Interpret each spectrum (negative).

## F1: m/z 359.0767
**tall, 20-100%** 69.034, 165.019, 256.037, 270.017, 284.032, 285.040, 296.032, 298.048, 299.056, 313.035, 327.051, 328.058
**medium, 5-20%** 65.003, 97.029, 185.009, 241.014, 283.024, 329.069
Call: The ion is C18H15O8-.
Fragment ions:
65.003: C4HO-
69.034: C4H5O-
97.029: C5H5O2-
165.019: C8H5O4-
185.009: C7H5O6-
256.037: C14H8O5-•
284.032: C15H8O6-•
285.040: C15H9O6- (loss of C3H6O2)
298.048: C16H10O6-•
299.056: C16H11O6- (loss of C2H4O2)
313.035: C16H9O7- (loss of C2H6O)
327.051: C17H11O7- (loss of CH4O)
328.058: C17H12O7-•

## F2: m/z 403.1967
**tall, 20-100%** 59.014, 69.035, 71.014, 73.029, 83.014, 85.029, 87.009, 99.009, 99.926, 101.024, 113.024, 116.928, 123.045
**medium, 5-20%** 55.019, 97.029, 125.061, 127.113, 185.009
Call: Level 3: related to the [M-H]- ion of Urceolide, CC1=CCCC(C)CCOC2OC(COC3OCC(O)(COC1=O)C3O)C(O)C(O)C2O, with -C2H2O2 (-58.0055 Da). That gives C19H32O9 ([M-H]-). The formula is firmer than the structure.
Fragment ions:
55.019: C3H3O-
59.014: C2H3O2-
69.035: C4H5O-
71.014: C3H3O2-
73.029: C3H5O2-
83.014: C4H3O2-
85.029: C4H5O2-
87.009: C3H3O3-
97.029: C5H5O2-
99.009: C4H3O3-
101.024: C4H5O3-
113.024: C5H5O3-
123.045: C7H7O2-
125.061: C7H9O2-
127.113: C8H15O-

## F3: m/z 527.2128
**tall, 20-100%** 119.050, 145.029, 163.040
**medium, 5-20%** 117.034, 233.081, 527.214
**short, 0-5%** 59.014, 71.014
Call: Ion C25H35O12-, likely [M-H]- of C25H36O12; structure open.
Fragment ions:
59.014: C2H3O2-
71.014: C3H3O2-
117.034: C8H5O-
119.050: C8H7O-
145.029: C9H5O2-
163.040: C9H7O3-
233.081: C13H13O4-
527.214: C25H35O12- (precursor)

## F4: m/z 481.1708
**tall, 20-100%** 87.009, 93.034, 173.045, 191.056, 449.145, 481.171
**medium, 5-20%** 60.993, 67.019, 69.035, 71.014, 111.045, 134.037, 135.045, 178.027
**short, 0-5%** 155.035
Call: Ion C23H29O11-, likely [M-H]- of C23H30O11; structure open. Likely class: Organooxygen compounds.
Fragment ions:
60.993: CHO3-
67.019: C4H3O-
69.035: C4H5O-
71.014: C3H3O2-
87.009: C3H3O3-
93.034: C6H5O-
111.045: C6H7O2-
134.037: C8H6O2-•
135.045: C8H7O2-
155.035: C7H7O4-
173.045: C7H9O5-
191.056: C7H11O6-
449.145: C22H25O10- (loss of CH4O)
481.171: C23H29O11- (precursor)

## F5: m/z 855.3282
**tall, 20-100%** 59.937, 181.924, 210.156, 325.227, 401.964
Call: Unknown.

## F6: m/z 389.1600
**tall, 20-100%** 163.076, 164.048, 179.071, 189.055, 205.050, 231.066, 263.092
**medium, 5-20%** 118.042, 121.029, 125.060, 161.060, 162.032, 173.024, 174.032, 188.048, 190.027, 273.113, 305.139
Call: Ion C21H25O7-, likely [M-H]- of C21H26O7; structure open.
Fragment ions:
121.029: C7H5O2-
125.060: C7H9O2-
161.060: C10H9O2-
162.032: C9H6O3-•
163.076: C10H11O2-
164.048: C9H8O3-•
179.071: C10H11O3-
189.055: C11H9O3-
190.027: C10H6O4-•
205.050: C11H9O4-
231.066: C13H11O4-
263.092: C14H15O5-
273.113: C16H17O4-
305.139: C17H21O5- (loss of C4H4O2)

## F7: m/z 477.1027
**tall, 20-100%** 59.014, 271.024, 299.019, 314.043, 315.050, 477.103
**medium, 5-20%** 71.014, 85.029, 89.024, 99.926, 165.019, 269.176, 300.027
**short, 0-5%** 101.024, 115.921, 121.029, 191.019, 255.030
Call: Rhamnetin 3-galactoside, C22H22O12, [M-H]-, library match (level 2). SMILES COc1cc(O)c2c(=O)c(OC3OC(CO)C(O)C(O)C3O)c(-c3ccc(O)c(O)c3)oc2c1 Stereochemistry is not determined. Belongs to Flavonoids.
Fragment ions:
121.029: C7H5O2-
165.019: C8H5O4-
314.043: C16H10O7-•
315.050: C16H11O7-
477.103: C22H21O12- (precursor)

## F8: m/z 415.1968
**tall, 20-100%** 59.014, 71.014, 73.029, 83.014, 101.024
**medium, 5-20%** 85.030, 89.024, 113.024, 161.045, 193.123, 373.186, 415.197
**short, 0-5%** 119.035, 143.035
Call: Ion C20H31O9-, likely [M-H]- of C20H32O9; structure open.
Fragment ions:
59.014: C2H3O2-
71.014: C3H3O2-
73.029: C3H5O2-
83.014: C4H3O2-
85.030: C4H5O2-
89.024: C3H5O3-
101.024: C4H5O3-
113.024: C5H5O3-
119.035: C4H7O4-
143.035: C6H7O4-
161.045: C6H9O5-
193.123: C12H17O2-
373.186: C18H29O8- (loss of C2H2O)
415.197: C20H31O9- (precursor)

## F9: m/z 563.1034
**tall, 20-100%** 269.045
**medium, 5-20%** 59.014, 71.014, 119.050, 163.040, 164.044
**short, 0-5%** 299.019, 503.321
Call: Ion C25H23O15-, likely [M-H]- of C25H24O15; structure open.
Fragment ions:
59.014: C2H3O2-
71.014: C3H3O2-
119.050: C8H7O-
163.040: C9H7O3-
269.045: C15H9O5-

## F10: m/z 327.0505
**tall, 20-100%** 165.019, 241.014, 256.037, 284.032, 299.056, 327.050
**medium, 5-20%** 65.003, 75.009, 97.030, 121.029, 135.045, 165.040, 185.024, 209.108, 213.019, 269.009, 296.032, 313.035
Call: The ion is C17H11O7-.
Fragment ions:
65.003: C4HO-
75.009: C2H3O3-
97.030: C5H5O2-
121.029: C7H5O2-
165.019: C8H5O4-
256.037: C14H8O5-•
284.032: C15H8O6-•
299.056: C16H11O6- (loss of CO)
313.035: C16H9O7- (loss of CH2)
327.050: C17H11O7- (precursor)

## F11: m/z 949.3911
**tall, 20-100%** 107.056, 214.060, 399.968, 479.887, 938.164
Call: Unknown.

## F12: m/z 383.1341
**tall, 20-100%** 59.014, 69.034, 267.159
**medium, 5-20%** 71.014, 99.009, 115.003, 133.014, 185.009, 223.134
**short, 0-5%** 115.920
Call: Ion formula probably C18H23O9-.
Fragment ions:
59.014: C2H3O2-
69.034: C4H5O-
71.014: C3H3O2-
99.009: C4H3O3-
115.003: C4H3O4-
133.014: C4H5O5-
185.009: C7H5O6-
223.134: C13H19O3-
267.159: C15H23O4-

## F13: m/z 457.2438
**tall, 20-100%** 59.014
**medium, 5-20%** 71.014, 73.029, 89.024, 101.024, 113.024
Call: Level 3: related to the [M+HCOO]- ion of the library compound, CC1=CC2C(CC1OC1OC(CO)C(O)C(O)C1O)C(C)CC(=O)C2C(C)C, with +CH2 (+14.0157 Da). So [M+HCOO]- of C22H36O7. Probably one more CH2 (methylated form or homolog); the site is not known.
Fragment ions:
59.014: C2H3O2-
71.014: C3H3O2-
73.029: C3H5O2-
89.024: C3H5O3-
101.024: C4H5O3-
113.024: C5H5O3-

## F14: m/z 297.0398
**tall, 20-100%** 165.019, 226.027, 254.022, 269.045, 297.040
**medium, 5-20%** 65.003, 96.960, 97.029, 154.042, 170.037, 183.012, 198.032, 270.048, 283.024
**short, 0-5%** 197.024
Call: Ion C16H9O6-, likely [M-H]- of C16H10O6; structure open.
Fragment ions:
65.003: C4HO-
165.019: C8H5O4-
269.045: C15H9O5- (loss of CO)
297.040: C16H9O6- (precursor)

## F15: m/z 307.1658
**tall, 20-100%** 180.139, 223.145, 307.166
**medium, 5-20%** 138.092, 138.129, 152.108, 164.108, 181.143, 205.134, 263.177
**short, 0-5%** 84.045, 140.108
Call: Ion C16H23N2O4-, likely [M-H]- of C16H24N2O4; structure open.
Fragment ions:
84.045: C4H6NO-
138.092: C8H12NO-
138.129: C9H16N-
140.108: C8H14NO-
152.108: C9H14NO-
164.108: C10H14NO-
180.139: C11H18NO-
205.134: C12H17N2O-
223.145: C12H19N2O2- (loss of C4H4O2)
263.177: C15H23N2O2- (loss of CO2)
307.166: C16H23N2O4- (precursor)

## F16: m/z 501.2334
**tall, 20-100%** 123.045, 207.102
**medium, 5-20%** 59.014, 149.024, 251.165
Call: Ion formula probably C24H37O11-.
Fragment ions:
59.014: C2H3O2-
123.045: C7H7O2-
149.024: C8H5O3-
207.102: C12H15O3-
251.165: C15H23O3-

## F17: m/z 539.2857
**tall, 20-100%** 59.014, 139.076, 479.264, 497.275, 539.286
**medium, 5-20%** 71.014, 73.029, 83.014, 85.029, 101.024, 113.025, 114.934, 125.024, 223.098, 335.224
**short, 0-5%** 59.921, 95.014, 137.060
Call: The ion is C28H43O10-.
Fragment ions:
59.014: C2H3O2-
71.014: C3H3O2-
73.029: C3H5O2-
83.014: C4H3O2-
85.029: C4H5O2-
95.014: C5H3O2-
101.024: C4H5O3-
113.025: C5H5O3-
125.024: C6H5O3-
137.060: C8H9O2-
139.076: C8H11O2-
223.098: C12H15O4-
479.264: C26H39O8- (loss of C2H4O2)
497.275: C26H41O9- (loss of C2H2O)
539.286: C28H43O10- (precursor)

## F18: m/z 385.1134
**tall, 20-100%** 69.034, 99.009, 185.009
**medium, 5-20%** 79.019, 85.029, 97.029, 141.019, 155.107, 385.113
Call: Ion C17H21O10-, likely [M-H]- of C17H22O10; structure open.
Fragment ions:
69.034: C4H5O-
79.019: C5H3O-
85.029: C4H5O2-
97.029: C5H5O2-
99.009: C4H3O3-
141.019: C6H5O4-
155.107: C9H15O2-
185.009: C7H5O6-
385.113: C17H21O10- (precursor)

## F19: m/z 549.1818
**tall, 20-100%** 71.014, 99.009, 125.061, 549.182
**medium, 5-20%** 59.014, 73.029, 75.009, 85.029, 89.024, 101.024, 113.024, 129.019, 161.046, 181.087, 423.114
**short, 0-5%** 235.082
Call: Ion formula probably C23H33O15-.
Fragment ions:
59.014: C2H3O2-
71.014: C3H3O2-
73.029: C3H5O2-
75.009: C2H3O3-
85.029: C4H5O2-
89.024: C3H5O3-
99.009: C4H3O3-
101.024: C4H5O3-
113.024: C5H5O3-
125.061: C7H9O2-
129.019: C5H5O4-
161.046: C6H9O5-
181.087: C10H13O3-
235.082: C9H15O7-
423.114: C16H23O13-
549.182: C23H33O15- (precursor)

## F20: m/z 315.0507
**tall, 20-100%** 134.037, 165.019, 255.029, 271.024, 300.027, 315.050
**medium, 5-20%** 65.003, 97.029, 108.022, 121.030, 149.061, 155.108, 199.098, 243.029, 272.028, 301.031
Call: Tentative: 3-O-methylquercetin (C16H12O7, [M-H]-), COc1c(-c2ccc(O)c(O)c2)oc2cc(O)cc(O)c2c1=O, or a close isomer. Class: Phenylpropanoids and polyketides > Flavonoids.
Fragment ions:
243.029: C13H7O5- (loss of C3H4O2)
300.027: C15H8O7-•
315.050: C16H11O7- (precursor)
